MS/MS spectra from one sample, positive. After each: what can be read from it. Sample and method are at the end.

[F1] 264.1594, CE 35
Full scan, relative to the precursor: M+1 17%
MINOR, below 10%: 177.0907 / 109.0644 [C7H9O+] / 70.0648 [C4H8N+] | INTERMEDIATE, 10-50%: 264.1590 [precursor] / 128.1066 [C7H14NO+] / 121.0644 [C8H9O+] / 88.0754 [C4H10NO+] | DOMINANT, above 50% of base peak: 149.0957 [C10H13O+]
Which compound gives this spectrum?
The ion is C15H22NO3+. RT 433 s.

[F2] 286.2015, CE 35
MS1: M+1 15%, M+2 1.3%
MINOR, below 10%: 97.1008 / 60.0805 [C3H10N+] / 55.0540 [C4H7+] | INTERMEDIATE, 10-50%: 86.0314 | DOMINANT, above 50% of base peak: 85.0281 [C4H5O2+]
What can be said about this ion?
acylcarnitine; CAR 8:1; C15H27NO4; [M+H]+. RT 430 s.

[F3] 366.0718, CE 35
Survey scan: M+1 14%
MINOR, below 10%: 288.0546 / 225.8254 / 166.9788 / 138.0549 / 123.0800 / 105.0287 / 94.0646 [C6H8N+] / 86.9347 / 79.0483 / 65.0383 [C5H5+] | INTERMEDIATE, 10-50%: 152.0701 [C8H10NO2+ (piece *Cc1nccc(OC)c1OC)] / 140.0702 [C7H10NO2+ (piece *c1nccc(OC)c1OC)] / 122.0596 [C7H8NO+] | DOMINANT, above 50% of base peak: 366.0707 [precursor] / 92.0491 [C6H6N+]
What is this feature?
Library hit: Pantoprazole; C16H15F2N3O4S; [M+H-H2O]+; c1cc(OC(F)F)cc2[nH]c(S(=O)Cc3nccc(OC)c3OC)nc12. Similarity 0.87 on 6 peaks. RT 429 s.

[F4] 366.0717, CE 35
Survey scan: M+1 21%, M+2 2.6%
MINOR, below 10%: 293.0731 / 216.0163 / 182.0267 / 167.0035 / 140.0703 [C7H10NO2+] / 137.0468 / 110.0597 / 94.0648 [C6H8N+] | INTERMEDIATE, 10-50%: 152.0702 [C8H10NO2+] / 122.0596 [C7H8NO+] / 65.0383 [C5H5+] | DOMINANT, above 50% of base peak: 366.0712 [precursor] / 92.0491 [C6H6N+]
Which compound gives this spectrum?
The ion is C16H14F2N3O3S+. RT 432 s.
Candidates, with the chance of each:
  Pantoprazole, COc1ccnc(CS(=O)c2nc3cc(OC(F)F)ccc3[nH]2)c1OC as [M+H-H2O]+ (0.30)
  COc1ccnc(CSc2nc3cc4c(cc3[nH]2)OC4(F)F)c1OC as [M+H]+ (in silico) (0.04)
  other (0.66)

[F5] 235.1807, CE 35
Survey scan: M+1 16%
MINOR, below 10%: 58.0649 [C3H8N+] | DOMINANT, above 50% of base peak: 86.0961 [C5H12N+]
Which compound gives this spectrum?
Likely formula C14H22N2O ([M+H]+, ion C14H23N2O+). RT 427 s.

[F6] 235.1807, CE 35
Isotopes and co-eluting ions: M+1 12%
MINOR, below 10%: 58.0649 | DOMINANT, above 50% of base peak: 86.0961 [C5H12N+]
What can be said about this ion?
Likely formula C14H22N2O ([M+H]+, ion C14H23N2O+). RT 424 s.

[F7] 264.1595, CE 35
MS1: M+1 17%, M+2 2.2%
MINOR, below 10%: 177.0907 / 109.0644 [C7H9O+] / 70.0648 [C4H8N+] | INTERMEDIATE, 10-50%: 264.1587 [precursor] / 128.1066 [C7H14NO+] / 121.0644 [C8H9O+] | DOMINANT, above 50% of base peak: 149.0957 [C10H13O+] / 88.0753 [C4H10NO+]
What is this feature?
The ion is C15H22NO3+. Likely class: Organooxygen compounds. RT 427 s.

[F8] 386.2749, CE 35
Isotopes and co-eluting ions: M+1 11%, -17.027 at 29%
MINOR, below 10%: 369.2463 [C17H37O8+ (loss of NH3)] / 344.9289 / 298.0358 / 294.1000 / 262.2564 / 191.1279 [C9H19O4+] / 177.1118 [C8H17O4+] / 177.0421 / 109.1100 / 101.0594 [C5H9O2+] / 87.0436 [C4H7O2+] / 79.0464 / 73.0281 | INTERMEDIATE, 10-50%: 147.1012 [C7H15O3+] / 103.0750 [C5H11O2+] / 59.0489 [C3H7O+] | DOMINANT, above 50% of base peak: 133.0855 [C6H13O3+] / 89.0594 [C4H9O2+]
Annotation?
Likely formula C17H36O8 ([M+NH4]+, ion C17H40NO8+). Likely class: Organooxygen compounds. RT 426 s.

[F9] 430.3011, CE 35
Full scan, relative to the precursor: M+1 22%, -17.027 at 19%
MINOR, below 10%: 413.2742 [C19H41O9+ (loss of NH3)] / 224.2091 / 201.0971 / 177.1118 [C8H17O4+] / 101.0594 [C5H9O2+] / 87.0438 [C4H7O2+] / 85.0643 | INTERMEDIATE, 10-50%: 191.1272 [C9H19O4+] / 147.1011 [C7H15O3+] / 133.0855 [C6H13O3+] / 103.0749 [C5H11O2+] / 59.0489 [C3H7O+] | DOMINANT, above 50% of base peak: 89.0594 [C4H9O2+]
What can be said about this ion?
Likely formula C19H40O9 ([M+NH4]+, ion C19H44NO9+). RT 430 s.

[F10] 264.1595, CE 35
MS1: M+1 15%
MINOR, below 10%: 177.0906 / 109.0644 [C7H9O+] / 70.0648 [C4H8N+] | INTERMEDIATE, 10-50%: 264.1588 [precursor] / 128.1065 [C7H14NO+] / 121.0644 [C8H9O+] | DOMINANT, above 50% of base peak: 149.0957 [C10H13O+] / 88.0753 [C4H10NO+]
Annotation?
The ion is C15H22NO3+. Likely class: Organooxygen compounds. RT 429 s.

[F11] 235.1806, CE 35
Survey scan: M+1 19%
MINOR, below 10%: 58.0649 | DOMINANT, above 50% of base peak: 86.0961 [C5H12N+]
Annotation?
Likely formula C14H22N2O ([M+H]+, ion C14H23N2O+). RT 431 s.

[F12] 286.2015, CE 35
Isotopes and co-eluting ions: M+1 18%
MINOR, below 10%: 286.2010 [precursor] / 227.1275 / 97.1009 / 60.0805 [C3H10N+] / 55.0540 | DOMINANT, above 50% of base peak: 85.0281 [C4H5O2+]
Annotation?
The ion is C15H28NO4+. RT 429 s.

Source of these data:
Organism: Homo sapiens
Mass spectrometer: Thermo Orbitrap Fusion Lumos Tribrid
Clinical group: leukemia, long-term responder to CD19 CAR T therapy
Method: reversed-phase positive
Treatment: CD19 CAR T cell therapy
Material: bone marrow serum
Time: day 28 after CAR T infusion
Sample metadata: outcome: Long-term responders
Project: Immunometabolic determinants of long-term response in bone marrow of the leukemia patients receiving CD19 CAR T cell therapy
